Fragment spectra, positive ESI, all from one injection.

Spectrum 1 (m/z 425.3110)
(59.050 100) = C3H7O+, (117.091 22) = C6H13O2+, (101.060 18) = C5H9O2+, (86.097 9), (57.034 8) = C3H5O+, (365.194 7), (57.071 5) = C4H9+, (71.086 5) = C5H11+, (95.086 5) = C7H11+, (81.071 5) = C6H9+, (69.071 5) = C5H9+, (115.076 5) = C6H11O2+, (266.248 4), (411.257 4)
ID: [M+H]+ of C21H44O8: PPG (7), CC(O)COC(C)COC(C)COC(C)COC(C)COC(C)COC(C)CO, or an isomer much like it. Likely class: Organooxygen compounds. tR 2969 s.
Chance of each structure for C21H44O8 [M+H]+: PPG (7), CC(O)COC(C)COC(C)COC(C)COC(C)COC(C)COC(C)CO 0.47; something else 0.53

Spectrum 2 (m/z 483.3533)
(59.050 100) = C3H7O+, (117.091 18) = C6H13O2+, (101.060 17) = C5H9O2+, (311.258 12), (57.034 8) = C3H5O+, (179.104 7), (67.084 7), (89.060 5) = C4H9O2+, (90.977 5), (298.155 4), (334.806 4), (115.076 4)
ID: [M+H]+ of C24H50O9: PPG (8), CC(O)COC(C)COC(C)COC(C)COC(C)COC(C)COC(C)COC(C)CO, or an isomer much like it. tR 2977 s.
Chance of each structure for C24H50O9 [M+H]+: PPG (8), CC(O)COC(C)COC(C)COC(C)COC(C)COC(C)COC(C)COC(C)CO 0.43; something else 0.57

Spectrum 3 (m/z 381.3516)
(381.351 100) = precursor, (229.195 97) = C17H25+, (109.102 86) = C8H13+, (95.086 66) = C7H11+, (81.070 50) = C6H9+, (217.195 49) = C16H25+, (123.117 49) = C9H15+, (97.102 41) = C7H13+, (203.179 38) = C15H23+, (69.071 33) = C5H9+, (161.133 30) = C12H17+, (121.101 29) = C9H13+, (135.117 28) = C10H15+, (175.148 28) = C13H19+
ID: Ion formula C28H45+; adduct and structure open. Likely class: Steroids and steroid derivatives. tR 2979 s.

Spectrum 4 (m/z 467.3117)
(467.314 100) = precursor, (101.060 67) = C5H9O2+, (449.302 32) = C25H41N2O5+, (298.153 21) = C14H22N2O5+•, (59.050 13) = C3H7O+, (213.088 11) = C9H13N2O4+, (254.248 11) = C16H32NO+, (89.060 10), (90.977 9), (367.259 8) = C20H35N2O4+, (450.307 6), (133.086 6), (294.318 5), (435.287 5) = C24H39N2O5+
ID: Best formula C25H42N2O6 as [M+H]+; not identified further. tR 2981 s.

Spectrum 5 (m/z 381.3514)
(229.195 100) = C17H25+, (381.352 88) = precursor, (109.102 88) = C8H13+, (95.086 53) = C7H11+, (81.070 48) = C6H9+, (217.195 48) = C16H25+, (123.117 42) = C9H15+, (203.179 38) = C15H23+, (97.102 37) = C7H13+, (149.133 32) = C11H17+, (69.071 28) = C5H9+, (121.101 28) = C9H13+, (285.258 27) = C21H33+, (161.133 27) = C12H17+
ID: Ion formula C28H45+; adduct and structure open. Likely class: Steroids and steroid derivatives. tR 2985 s.

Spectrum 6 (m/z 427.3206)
(109.102 100) = C8H13+, (287.201 99) = C19H27O2+, (427.322 95) = precursor, (101.060 91) = C5H9O2+, (59.050 82) = C3H7O+, (95.086 67) = C7H11+, (121.101 60) = C9H13+, (69.071 53) = C5H9+, (409.309 47), (81.070 44) = C6H9+, (391.298 42), (123.117 33) = C9H15+, (107.086 32) = C8H11+, (203.127 25)
ID: Ion formula C28H43O3+; adduct and structure open. tR 2985 s.

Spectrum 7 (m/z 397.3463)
(379.336 100) = C28H43+, (397.346 72) = precursor, (109.102 67) = C8H13+, (227.179 46) = C17H23+, (95.086 44) = C7H11+, (69.071 43) = C5H9+, (201.164 34) = C15H21+, (215.180 33) = C16H23+, (81.070 32) = C6H9+, (241.195 31) = C18H25+, (121.101 27) = C9H13+, (257.226 26), (149.132 26) = C11H17+, (123.117 25) = C9H15+
ID: Ion formula C28H45O+; adduct and structure open. Likely class: Steroids and steroid derivatives. tR 2986 s.

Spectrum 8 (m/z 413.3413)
(273.221 100) = C19H29O+, (395.331 88) = C28H43O+, (109.102 81) = C8H13+, (161.096 64) = C11H13O+, (95.086 52) = C7H11+, (301.141 46), (377.320 43) = C28H41+, (121.101 42) = C9H13+, (119.086 41) = C9H11+, (69.071 40) = C5H9+, (123.117 39) = C9H15+, (81.071 32) = C6H9+, (147.117 31) = C11H15+, (135.117 29) = C10H15+
ID: C28H45O2+; most likely C28H44O2 as [M+H]+. No structure assigned. tR 2986 s.
Chance of each structure for C28H44O2 [M+H]+: 1alpha-hydroxyvitamin D2, C=C1C(=CC=C2CCCC3(C)C2CCC3C(C)C=CC(C)C(C)C)CC(O)CC1O 0.09; 25-hydroxyvitamin D2, C=C1CCC(O)CC1=CC=C1CCCC2(C)C1CCC2C(C)C=CC(C)C(C)(C)O 0.08; CC1C(O)CCC2(C)C1CCC1(C)C3CCC4(C)CCC(C)(C)CC4C3=CC(=O)C12 0.05; C=C1CC(=C)C(O)CC1=CC=C1CCCC2(C)C1CCC2C(C)CCCC(C)(C)O 0.04; something else 0.74

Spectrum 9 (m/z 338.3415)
(83.086 100) = C6H11+, (135.117 93) = C10H15+, (97.102 84) = C7H13+, (57.071 83) = C4H9+, (300.868 83), (95.086 83) = C7H11+, (81.071 76) = C6H9+, (69.071 72) = C5H9+, (270.876 63), (71.086 61) = C5H11+, (338.341 54) = precursor, (111.118 53) = C8H15+, (60.082 52) = C3H10N+, (109.102 47) = C8H13+
ID: Ion formula C22H44NO+; adduct and structure open. May be an in-source fragment. tR 2988 s.

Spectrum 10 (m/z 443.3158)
(59.050 100) = C3H7O+, (109.102 38) = C8H13+, (85.065 36) = C5H9O+, (90.977 32), (117.091 31) = C6H13O2+, (69.071 29) = C5H9+, (107.086 28) = C8H11+, (95.086 24) = C7H11+, (81.070 23) = C6H9+, (425.304 17), (147.117 17) = C11H15+, (121.101 16) = C9H13+, (149.133 16) = C11H17+, (99.045 16) = C5H7O2+
ID: Ion formula C28H43O4+; adduct and structure open. tR 2989 s.

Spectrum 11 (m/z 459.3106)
(69.071 100) = C5H9+, (109.101 86) = C8H13+, (95.086 81) = C7H11+, (107.086 68) = C8H11+, (359.168 59), (93.070 59) = C7H9+, (85.065 58) = C5H9O+, (99.044 55) = C5H7O2+, (441.298 53), (111.081 50) = C7H11O+, (89.060 45), (121.102 43) = C9H13+, (81.070 42) = C6H9+, (149.133 40) = C11H17+
ID: Ion formula C28H43O5+; adduct and structure open. tR 2990 s.

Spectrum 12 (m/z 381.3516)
(229.195 100) = C17H25+, (381.351 96) = precursor, (109.102 74) = C8H13+, (95.086 49) = C7H11+, (81.070 48) = C6H9+, (217.195 48) = C16H25+, (97.102 40) = C7H13+, (123.117 38) = C9H15+, (203.179 37) = C15H23+, (69.071 28) = C5H9+, (175.148 28) = C13H19+, (299.273 26), (135.117 26) = C10H15+, (285.257 26) = C21H33+
ID: Ion formula C28H45+; adduct and structure open. Likely class: Steroids and steroid derivatives. tR 2990 s.

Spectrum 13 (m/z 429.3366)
(263.201 100) = C17H27O2+, (245.190 98) = C17H25O+, (109.102 67) = C8H13+, (149.133 45) = C11H17+, (393.315 44) = C28H41O+, (69.071 42) = C5H9+, (133.101 42) = C10H13+, (411.325 40), (95.086 40) = C7H11+, (107.086 35) = C8H11+, (121.102 31) = C9H13+, (81.071 31) = C6H9+, (365.321 28) = C27H41+, (227.179 28) = C17H23+
ID: Ion formula C28H45O3+; adduct and structure open. Likely class: Steroids and steroid derivatives. tR 2991 s.

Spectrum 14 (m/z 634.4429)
(493.425 100) = C31H57O4+, (95.086 37) = C7H11+, (109.101 34) = C8H13+, (81.070 29) = C6H9+, (183.175 21) = C12H23O+, (57.071 21) = C4H9+, (97.102 21) = C7H13+, (71.086 19) = C5H11+, (494.428 17), (69.071 16) = C5H9+, (237.221 15), (83.086 15) = C6H11+, (90.977 14), (59.050 13) = C3H7O+
ID: PE 28:1, C33H64NO8P, [M+H]+; phosphatidylethanolamine by its class-specific fragments. Sum composition; the individual chains are not resolved. tR 2992 s.

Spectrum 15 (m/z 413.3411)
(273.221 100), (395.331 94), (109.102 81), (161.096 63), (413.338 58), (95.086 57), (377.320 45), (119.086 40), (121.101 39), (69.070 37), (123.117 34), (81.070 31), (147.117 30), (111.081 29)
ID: No confident match or formula. tR 2992 s.

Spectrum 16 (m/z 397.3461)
(379.336 100) = C28H43+, (397.346 72) = precursor, (109.102 66) = C8H13+, (227.179 49) = C17H23+, (95.086 45) = C7H11+, (215.179 39) = C16H23+, (201.164 32) = C15H21+, (121.101 32) = C9H13+, (241.195 31) = C18H25+, (257.227 29) = C19H29+, (81.070 29) = C6H9+, (245.190 28) = C17H25O+, (149.132 27) = C11H17+, (69.071 27) = C5H9+
ID: Ion formula C28H45O+; adduct and structure open. Likely class: Steroids and steroid derivatives. tR 2992 s.

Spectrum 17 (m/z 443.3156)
(59.050 100) = C3H7O+, (109.102 80) = C8H13+, (85.065 75) = C5H9O+, (69.071 66) = C5H9+, (95.086 60) = C7H11+, (107.086 49) = C8H11+, (121.101 46) = C9H13+, (81.070 44) = C6H9+, (149.133 41) = C11H17+, (99.045 37) = C5H7O2+, (147.117 36) = C11H15+, (425.305 34) = C28H41O3+, (123.117 34) = C9H15+, (90.977 33)
ID: Ion formula C28H43O4+; adduct and structure open. tR 2995 s.

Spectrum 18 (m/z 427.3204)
(287.201 100) = C19H27O2+, (109.102 80) = C8H13+, (427.321 76) = precursor, (121.101 45) = C9H13+, (409.311 43) = C28H41O2+, (95.086 40) = C7H11+, (69.071 39) = C5H9+, (391.298 31), (81.070 31) = C6H9+, (123.117 28) = C9H15+, (107.086 24) = C8H11+, (119.086 19) = C9H11+, (137.133 16) = C10H17+, (149.133 15) = C11H17+
ID: Ion formula C28H43O3+; adduct and structure open. tR 2996 s.

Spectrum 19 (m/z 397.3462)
(379.336 100) = C28H43+, (397.346 78) = precursor, (109.101 63) = C8H13+, (227.180 44) = C17H23+, (95.086 37) = C7H11+, (215.180 37) = C16H23+, (201.164 33) = C15H21+, (149.133 32) = C11H17+, (257.226 31) = C19H29+, (241.195 29) = C18H25+, (121.101 27) = C9H13+, (123.117 26) = C9H15+, (81.070 25) = C6H9+, (69.071 25) = C5H9+
ID: Ion formula C28H45O+; adduct and structure open. Likely class: Steroids and steroid derivatives. tR 2998 s.

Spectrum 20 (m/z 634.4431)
(493.425 100) = C31H57O4+, (95.086 30) = C7H11+, (109.101 28) = C8H13+, (81.070 24) = C6H9+, (183.175 20) = C12H23O+, (83.086 20) = C6H11+, (57.071 19) = C4H9+, (237.221 18), (71.086 17) = C5H11+, (494.429 15), (97.102 15) = C7H13+, (123.117 13) = C9H15+, (69.071 13) = C5H9+, (67.055 11) = C5H7+
ID: [M+H]+ of PE 28:1, C33H64NO8P (rule-based lipid annotation). tR 2998 s.

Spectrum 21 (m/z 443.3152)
(59.050 100) = C3H7O+, (85.065 63) = C5H9O+, (109.102 57) = C8H13+, (69.071 54) = C5H9+, (95.086 45) = C7H11+, (81.071 43) = C6H9+, (121.102 38) = C9H13+, (107.086 37) = C8H11+, (149.132 33) = C11H17+, (90.977 32), (117.091 29) = C6H13O2+, (99.045 28) = C5H7O2+, (147.117 25) = C11H15+, (425.305 25) = C28H41O3+
ID: Ion formula C28H43O4+; adduct and structure open. tR 3000 s.

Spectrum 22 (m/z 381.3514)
(229.195 100) = C17H25+, (381.352 86) = precursor, (109.102 81) = C8H13+, (81.070 48) = C6H9+, (95.086 47) = C7H11+, (97.102 45) = C7H13+, (217.195 45) = C16H25+, (123.117 39) = C9H15+, (203.180 34) = C15H23+, (149.133 27) = C11H17+, (69.071 26) = C5H9+, (135.117 26) = C10H15+, (161.133 26) = C12H17+, (121.101 25) = C9H13+
ID: Ion formula C28H45+; adduct and structure open. Likely class: Steroids and steroid derivatives. tR 3001 s.

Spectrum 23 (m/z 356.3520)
(296.295 100) = C19H38NO+, (97.102 30) = C7H13+, (83.086 28) = C6H11+, (135.117 27) = C10H15+, (275.273 26) = C20H35+, (95.086 25) = C7H11+, (69.071 23) = C5H9+, (57.071 23) = C4H9+, (81.071 20) = C6H9+, (121.101 20) = C9H13+, (149.133 20) = C11H17+, (71.086 20) = C5H11+, (109.102 18) = C8H13+, (111.117 17) = C8H15+
ID: Ion formula C22H46NO2+; adduct and structure open. tR 3001 s.

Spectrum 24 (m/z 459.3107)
(69.071 100) = C5H9+, (109.102 85) = C8H13+, (107.086 71) = C8H11+, (85.065 66) = C5H9O+, (95.086 63) = C7H11+, (99.044 61) = C5H7O2+, (441.299 59), (81.071 55) = C6H9+, (111.081 54) = C7H11O+, (121.101 52) = C9H13+, (359.168 51), (93.070 42) = C7H9+, (123.117 38) = C9H15+, (133.101 36) = C10H13+
ID: Ion formula C28H43O5+; adduct and structure open. tR 3001 s.

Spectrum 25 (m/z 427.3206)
(287.201 100) = C19H27O2+, (109.102 79) = C8H13+, (427.322 74) = precursor, (121.101 46) = C9H13+, (95.086 42) = C7H11+, (409.310 41) = C28H41O2+, (69.071 37) = C5H9+, (391.299 31), (81.070 30) = C6H9+, (123.117 28) = C9H15+, (107.086 28) = C8H11+, (93.070 15) = C7H9+, (135.117 14) = C10H15+, (119.086 14) = C9H11+
ID: Ion formula C28H43O3+; adduct and structure open. tR 3002 s.

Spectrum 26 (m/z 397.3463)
(379.336 100) = C28H43+, (397.346 78) = precursor, (109.102 66) = C8H13+, (227.180 48) = C17H23+, (95.086 42) = C7H11+, (215.179 41) = C16H23+, (81.070 33) = C6H9+, (257.227 32) = C19H29+, (241.195 32) = C18H25+, (123.117 30) = C9H15+, (201.164 30) = C15H21+, (149.133 30) = C11H17+, (121.101 29) = C9H13+, (69.071 29) = C5H9+
ID: Ion formula C28H45O+; adduct and structure open. Likely class: Steroids and steroid derivatives. tR 3003 s.

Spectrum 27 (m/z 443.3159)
(59.050 100) = C3H7O+, (90.977 40), (117.091 27) = C6H13O2+, (109.102 24) = C8H13+, (85.065 23) = C5H9O+, (81.071 22) = C6H9+, (95.086 21) = C7H11+, (69.071 20) = C5H9+, (107.086 14) = C8H11+, (121.101 13) = C9H13+, (425.306 12) = C28H41O3+, (139.016 12), (123.118 11) = C9H15+, (119.086 11) = C9H11+
ID: Ion formula C28H43O4+; adduct and structure open. tR 3006 s.

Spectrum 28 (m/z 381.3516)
(229.195 100) = C17H25+, (381.351 93) = precursor, (109.102 77) = C8H13+, (97.102 53) = C7H13+, (95.086 51) = C7H11+, (81.070 48) = C6H9+, (217.195 45) = C16H25+, (203.180 37) = C15H23+, (123.117 37) = C9H15+, (149.133 31) = C11H17+, (69.071 28) = C5H9+, (147.117 26) = C11H15+, (161.132 26) = C12H17+, (135.117 26) = C10H15+
ID: Ion formula C28H45+; adduct and structure open. Likely class: Steroids and steroid derivatives. tR 3007 s.

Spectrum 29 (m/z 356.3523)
(296.295 100) = C19H38NO+, (275.274 48) = C20H35+, (97.102 46) = C7H13+, (135.117 43) = C10H15+, (83.086 40) = C6H11+, (57.071 39) = C4H9+, (95.086 38) = C7H11+, (121.101 37) = C9H13+, (81.071 37) = C6H9+, (69.071 35) = C5H9+, (149.133 32) = C11H17+, (109.102 28) = C8H13+, (111.117 28) = C8H15+, (71.086 26) = C5H11+
ID: Ion formula C22H46NO2+; adduct and structure open. tR 3007 s.

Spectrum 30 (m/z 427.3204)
(287.201 100) = C19H27O2+, (109.102 82) = C8H13+, (427.323 73) = precursor, (95.086 59) = C7H11+, (69.071 54) = C5H9+, (409.310 53) = C28H41O2+, (81.070 46) = C6H9+, (121.101 46) = C9H13+, (59.050 43) = C3H7O+, (101.060 36) = C5H9O2+, (391.300 33) = C28H39O+, (123.117 31) = C9H15+, (107.086 28) = C8H11+, (119.086 22) = C9H11+
ID: Ion formula C28H43O3+; adduct and structure open. tR 3007 s.

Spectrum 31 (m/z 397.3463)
(379.336 100) = C28H43+, (397.346 72) = precursor, (109.102 70) = C8H13+, (69.071 54) = C5H9+, (227.179 46) = C17H23+, (95.086 42) = C7H11+, (215.180 41) = C16H23+, (81.071 34) = C6H9+, (123.117 34) = C9H15+, (241.195 33) = C18H25+, (111.117 30) = C8H15+, (149.132 30) = C11H17+, (121.101 29) = C9H13+, (201.164 28) = C15H21+
ID: Ion formula C28H45O+; adduct and structure open. Likely class: Steroids and steroid derivatives. tR 3009 s.

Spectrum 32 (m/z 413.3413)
(273.221 100) = C19H29O+, (395.331 96) = C28H43O+, (109.102 91) = C8H13+, (301.141 70), (95.086 65) = C7H11+, (377.320 59) = C28H41+, (161.096 59) = C11H13O+, (69.071 43) = C5H9+, (123.117 43) = C9H15+, (119.086 41) = C9H11+, (81.071 41) = C6H9+, (121.102 39) = C9H13+, (135.117 36) = C10H15+, (147.117 35) = C11H15+
ID: C28H45O2+; most likely C28H44O2 as [M+H]+. No structure assigned. tR 3009 s.
Chance of each structure for C28H44O2 [M+H]+: 1alpha-hydroxyvitamin D2, C=C1C(=CC=C2CCCC3(C)C2CCC3C(C)C=CC(C)C(C)C)CC(O)CC1O 0.09; 25-hydroxyvitamin D2, C=C1CCC(O)CC1=CC=C1CCCC2(C)C1CCC2C(C)C=CC(C)C(C)(C)O 0.08; CC1C(O)CCC2(C)C1CCC1(C)C3CCC4(C)CCC(C)(C)CC4C3=CC(=O)C12 0.05; C=C1CC(=C)C(O)CC1=CC=C1CCCC2(C)C1CCC2C(C)CCCC(C)(C)O 0.04; something else 0.74

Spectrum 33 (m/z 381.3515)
(229.195 100) = C17H25+, (381.352 92) = precursor, (109.101 81) = C8H13+, (95.086 58) = C7H11+, (217.195 51) = C16H25+, (81.070 48) = C6H9+, (97.102 48) = C7H13+, (123.117 40) = C9H15+, (203.179 36) = C15H23+, (121.101 29) = C9H13+, (69.071 28) = C5H9+, (135.117 27) = C10H15+, (149.132 27) = C11H17+, (147.117 27) = C11H15+
ID: Ion formula C28H45+; adduct and structure open. tR 3012 s.

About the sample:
Source: Bathymodiolus azoricus
MS platform: Q Exactive
Preparation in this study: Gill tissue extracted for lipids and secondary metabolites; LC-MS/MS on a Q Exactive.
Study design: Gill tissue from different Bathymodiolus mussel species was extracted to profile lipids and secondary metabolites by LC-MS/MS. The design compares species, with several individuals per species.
Sample metadata: material: gill tissue
Title: Bathymodiolus comp
Keywords: metabolomics
Accession: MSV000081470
